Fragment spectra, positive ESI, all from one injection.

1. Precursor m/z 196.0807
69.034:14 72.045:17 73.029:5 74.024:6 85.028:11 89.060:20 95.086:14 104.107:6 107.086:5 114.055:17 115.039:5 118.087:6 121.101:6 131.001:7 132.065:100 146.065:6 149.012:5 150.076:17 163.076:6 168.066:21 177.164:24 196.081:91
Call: Ion C6H14NO6+, likely [M+H]+ of C6H13NO6; structure open. (p = 0.77). tR 89 s.
Ranked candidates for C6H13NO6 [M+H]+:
  Glucosaminate, NC(C(=O)O)C(O)C(O)C(O)CO: 26%
  other: 74%
Peaks:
  69.034: C4H5O+
  72.045: C3H6NO+
  73.029: C3H5O2+
  74.024: C2H4NO2+
  85.028: C4H5O2+
  89.060: C4H9O2+
  114.055: C5H8NO2+ loss of CH6O4
  115.039: C5H7O3+ loss of CH7NO3
  118.087: C5H12NO2+ loss of CH2O4
  132.065: C5H10NO3+ loss of CH2O2 + H2O
  150.076: C5H12NO4+ loss of CH2O2
  196.081: C6H14NO6+ (precursor)

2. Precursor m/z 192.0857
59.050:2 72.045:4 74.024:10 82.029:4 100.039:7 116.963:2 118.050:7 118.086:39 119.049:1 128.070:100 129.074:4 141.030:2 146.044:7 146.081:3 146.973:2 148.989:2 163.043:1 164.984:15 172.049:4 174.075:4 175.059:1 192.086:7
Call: Ion C7H14NO5+, likely [M+H]+ of C7H13NO5; structure open. (p = 0.93). tR 93 s.
Peaks:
  72.045: C3H6NO+
  74.024: C2H4NO2+
  100.039: C4H6NO2+ loss of C3H8O3
  118.050: C4H8NO3+ loss of C3H6O2
  118.086: C5H12NO2+ loss of C2H2O3
  128.070: C6H10NO2+ loss of CH2O2 + H2O
  146.044: C5H8NO4+ loss of C2H6O
  192.086: C7H14NO5+ (precursor)

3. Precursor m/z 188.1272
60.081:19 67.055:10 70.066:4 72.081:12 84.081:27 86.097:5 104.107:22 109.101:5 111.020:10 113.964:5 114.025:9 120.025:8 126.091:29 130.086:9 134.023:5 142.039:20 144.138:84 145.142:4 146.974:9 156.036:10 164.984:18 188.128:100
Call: Composition C9H18NO3+; not identified further. (p = 0.95). tR 94 s.
Peaks:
  60.081: C3H10N+
  67.055: C5H7+
  70.066: C4H8N+
  72.081: C4H10N+
  84.081: C5H10N+
  86.097: C5H12N+
  104.107: C5H14NO+ loss of C4H4O2
  109.101: C8H13+ loss of CH5NO3
  126.091: C7H12NO+ loss of C2H6O2
  130.086: C6H12NO2+ loss of C3H6O
  144.138: C8H18NO+ loss of CO2
  188.128: C9H18NO3+ (precursor)

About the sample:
The study covers: Bacteria, Fungi
Mass spectrometer: Q Exactive Plus
Sample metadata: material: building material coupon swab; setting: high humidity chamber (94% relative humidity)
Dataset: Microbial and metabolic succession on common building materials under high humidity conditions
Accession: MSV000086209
